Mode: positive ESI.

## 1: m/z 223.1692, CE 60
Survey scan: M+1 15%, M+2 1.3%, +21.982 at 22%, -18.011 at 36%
55.0544:39[C4H7+] 56.9650:34 67.0542:50[C5H7+] 69.0700:32[C5H9+] 79.0543:54[C6H7+] 81.0700:86[C6H9+] 83.0491:99[C5H7O+] 91.0543:67[C7H7+] 93.0700:100[C7H9+] 95.0493:27[C6H7O+] 95.0856:76[C7H11+] 105.0700:54[C8H9+] 107.0857:76[C8H11+] 109.1015:25[C8H13+] 121.1010:36[C9H13+] 123.0805:86[C8H11O+] 123.1171:24[C9H15+] 135.1167:51[C10H15+ (loss of C4H8O2)] 145.1018:27[C11H13+ (loss of C3H10O2)] 149.0234:79 205.1600:24 223.1693:30[C14H23O2+ precursor]
Result: Ion formula C14H23O2+; adduct and structure open. Confidence 1.00. Retention 468 s.

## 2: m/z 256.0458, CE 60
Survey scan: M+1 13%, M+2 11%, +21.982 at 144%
57.0701:8[C4H9+] 78.0340:4[C5H4N+] 90.0340:7[C6H4N+] 96.0446:3 109.0109:5[C6H5S+] 110.0064:6[C5H4NS+] 122.0062:5[C6H4NS+] 134.0058:8[C7H4NS+] 136.0218:20[C7H6NS+] 152.0165:4 153.9781:36[C6H4NS2+] 162.0376:3 181.9731:100[C7H4NOS2+ (loss of C4H10O)] 199.9839:10[C7H6NO2S2+ (loss of C4H8)] 213.9989:3 256.0464:33[C11H14NO2S2+ precursor]
Result: Ion C11H14NO2S2+, likely [M+H]+ of C11H13NO2S2; structure open. Confidence 1.00. Retention 472 s.
Ranked candidates for C11H13NO2S2 [M+H]+: 2-butylsulfonyl-1,3-benzothiazole, CCCCS(=O)(=O)c1nc2ccccc2s1 (6%); 2-(2-methylpropylsulfonyl)-1,3-benzothiazole, CC(C)CS(=O)(=O)c1nc2ccccc2s1 (5%); none of these (89%)

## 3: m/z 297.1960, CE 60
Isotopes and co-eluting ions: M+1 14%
56.9649:13 84.9597:14 91.0542:44[C7H7+] 95.0492:9[C6H7O+] 96.0443:16[C5H6NO+] 98.9753:16 105.0448:10[C6H5N2+] 110.0600:12[C6H8NO+] 110.9751:9 116.9861:10 120.0809:18[C8H10N+] 128.9859:17 130.0656:21[C9H8N+] 167.0730:41[C12H9N+•] 168.0807:42[C12H10N+] 185.1078:29[C12H13N2+] 195.0918:48[C13H11N2+] 196.0757:23[C13H10NO+] 213.1030:20[C13H13N2O+ (loss of C6H12)] 269.2015:19[C18H25N2+ (loss of CO)] 279.1863:36[C19H23N2+ (loss of H2O)] 297.1968:100[C19H25N2O+ precursor]
Result: Best ion formula, uncertain: C19H25N2O+. Confidence 0.66. Retention 476 s.
Ranked candidates for C19H24N2O [M+H]+: Cinchotine, CCC1CN2CCC1CC2C(O)c1ccnc2ccccc12 (46%); none of these (54%)

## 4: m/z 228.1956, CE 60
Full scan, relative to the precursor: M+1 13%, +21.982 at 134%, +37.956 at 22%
55.0545:41[C4H7+] 58.0653:63[C3H8N+] 67.0543:96[C5H7+] 69.0699:25[C5H9+] 79.0543:16[C6H7+] 81.0700:71[C6H9+] 83.0856:32[C6H11+] 85.0650:7[C5H9O+] 91.0543:11[C7H7+] 93.0699:16[C7H9+] 95.0856:100[C7H11+] 97.1013:13[C7H13+] 105.0701:7[C8H9+] 107.0858:6[C8H11+] 109.1013:45[C8H13+] 111.0805:5[C7H11O+] 119.0859:10[C9H11+] 123.1171:7[C9H15+] 133.1012:9[C10H13+ (loss of C3H13NO2)] 147.1173:6[C11H15+ (loss of C2H11NO2)] 175.1483:24[C13H19+ (loss of 2 H2O + NH3)] 193.1593:8[C13H21O+ (loss of H2O + NH3)]
Result: Ion formula C13H26NO2+; adduct and structure open. Confidence 1.00. Retention 478 s.

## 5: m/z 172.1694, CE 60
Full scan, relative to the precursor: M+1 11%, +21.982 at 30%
54.9471:4 57.0701:14[C4H9+] 58.0652:1 60.0445:33[C2H6NO+] 62.9291:18 70.9418:2 74.0965:4[C4H12N+ (loss of C6H10O)] 88.9524:2 94.9553:1 98.8975:2 109.9585:1 111.9684:6 112.9659:17 116.1071:28[C6H14NO+ (loss of C4H8)] 126.9451:1 129.9787:2 130.1592:20[C8H20N+ (loss of C2H2O)] 172.1697:100[C10H22NO+ precursor]
Result: Ion C10H22NO+, likely [M+H]+ of C10H21NO; structure open. Confidence 0.99. Retention 482 s.
Ranked candidates for C10H21NO [M+H]+: N,N-Dibutylacetamide, CCCCN(CCCC)C(C)=O (48%); none of these (52%)

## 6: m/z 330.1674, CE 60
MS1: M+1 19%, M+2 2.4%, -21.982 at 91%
58.8999:6 87.9889:5 105.0555:6[C4H9O3+] 157.9449:5 161.0812:14[C7H13O4+] 192.0762:12 330.1678:100[C17H25NNaO4+ precursor]
Result: Ion formula C17H25NNaO4+; adduct and structure open. Confidence 0.95. Retention 491 s.

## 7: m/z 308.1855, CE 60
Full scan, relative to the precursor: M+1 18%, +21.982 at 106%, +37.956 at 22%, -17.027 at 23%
57.0701:100[C4H9+] 67.0544:8[C5H7+] 79.0544:5[C6H7+] 81.0700:25[C6H9+] 85.0649:95[C5H9O+] 109.0649:6[C7H9O+] 110.0239:5[C5H4NO2+] 124.0759:6[C7H10NO+] 127.0756:42[C7H11O2+] 138.0913:8[C8H12NO+] 149.9521:5 150.0549:20[C8H8NO2+] 164.1072:11[C10H14NO+] 166.0504:9[C8H8NO3+] 168.0663:17[C8H10NO3+] 206.1171:19[C12H16NO2+] 224.1286:16[C12H18NO3+ (loss of C5H8O)] 234.1131:20[C13H16NO3+ (loss of C4H10O)] 252.1235:44[C13H18NO4+ (loss of C4H8)] 276.1644:6 290.1760:21[C17H24NO3+ (loss of H2O)] 308.1867:61[C17H26NO4+ precursor]
Result: Ion C17H26NO4+, likely [M+H]+ of C17H25NO4; structure open. Confidence 0.94. Retention 492 s.

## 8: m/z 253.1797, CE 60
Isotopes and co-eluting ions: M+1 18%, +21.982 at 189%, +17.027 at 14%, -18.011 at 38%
55.0545:20[C4H7+] 67.0543:50[C5H7+] 69.0700:27[C5H9+] 79.0543:40[C6H7+] 81.0699:100[C6H9+] 85.0649:36[C5H9O+] 91.0543:41[C7H7+] 93.0700:45[C7H9+] 95.0856:69[C7H11+] 105.0699:41[C8H9+] 107.0856:56[C8H11+] 109.0648:24[C7H9O+] 119.0856:49[C9H11+] 121.1011:30[C9H13+] 123.0805:33[C8H11O+] 133.1012:27[C10H13+] 135.1172:37[C10H15+] 137.0959:22[C9H13O+] 159.1170:27[C12H15+ (loss of C3H10O3)] 175.1483:30[C13H19+ (loss of C2H6O3)] 177.1276:46[C12H17O+ (loss of C3H8O2)] 193.1588:32[C13H21O+ (loss of C2H4O2)]
Result: Ion C15H25O3+, likely [M+H]+ of C15H24O3; structure open. Confidence 0.71. Retention 500 s.

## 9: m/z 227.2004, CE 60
55.0545:27[C4H7+] 57.0701:9[C4H9+] 67.0543:57[C5H7+] 69.0699:100[C5H9+] 79.0543:14[C6H7+] 81.0700:36[C6H9+] 83.0855:24[C6H11+] 85.0649:12[C5H9O+] 90.9767:54 91.0542:12[C7H7+] 93.0700:23[C7H9+] 95.0856:88[C7H11+] 97.1014:6[C7H13+] 105.0701:7[C8H9+] 107.0856:23[C8H11+] 109.1014:84[C8H13+] 121.1012:30[C9H13+] 123.1169:21[C9H15+] 135.1169:20 149.1329:22[C11H17+ (loss of C3H10O2)] 151.1483:45[C11H19+ (loss of C3H8O2)] 191.1795:21[C14H23+ (loss of 2 H2O)]
Result: Ion C14H27O2+, likely [M+H]+ of C14H26O2; structure open. Confidence 0.94. Retention 503 s.

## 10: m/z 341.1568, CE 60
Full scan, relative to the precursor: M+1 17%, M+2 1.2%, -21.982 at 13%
57.0291:1 81.0702:2[C6H9+] 90.9766:2 207.0650:2 225.0736:5[C9H14NaO5+] 239.0891:3[C10H16NaO5+] 267.1210:2[C12H20NaO5+ (loss of C3H6O2)] 285.0942:14[C11H18NaO7+ (loss of C4H8)] 341.1575:100[C15H26NaO7+ precursor]
Result: Ion C15H26NaO7+, likely [M+Na]+ of C15H26O7; structure open. Confidence 0.97. Retention 515 s.

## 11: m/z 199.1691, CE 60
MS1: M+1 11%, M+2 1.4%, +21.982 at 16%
55.0545:12[C4H7+] 57.9349:9 58.9428:15 67.0541:3 69.0699:100[C5H9+] 75.9454:7 76.9531:5 83.0855:6[C6H11+] 84.9597:11 93.9560:4 104.9482:12 106.9638:25 111.1169:35[C8H15+ (loss of C4H8O2)] 120.9432:3 122.9588:5 138.9537:6 152.9692:9
Result: Ion formula C12H23O2+; adduct and structure open. Confidence 1.00. Retention 520 s.

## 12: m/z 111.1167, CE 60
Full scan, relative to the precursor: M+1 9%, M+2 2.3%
55.0545:23[C4H7+ (loss of C4H8)] 69.0699:100[C5H9+ (loss of C3H6)] 78.9944:6 83.0491:3 83.0856:4[C6H11+ (loss of C2H4)]
Result: Ion formula C8H15+; adduct and structure open. Confidence 1.00. Retention 521 s.

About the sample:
Acquired on: Thermo Q Exactive Orbitrap
Method: positive mode, data-dependent top5 MS2
Material: cytokinin standard mix
Run type: standard
Run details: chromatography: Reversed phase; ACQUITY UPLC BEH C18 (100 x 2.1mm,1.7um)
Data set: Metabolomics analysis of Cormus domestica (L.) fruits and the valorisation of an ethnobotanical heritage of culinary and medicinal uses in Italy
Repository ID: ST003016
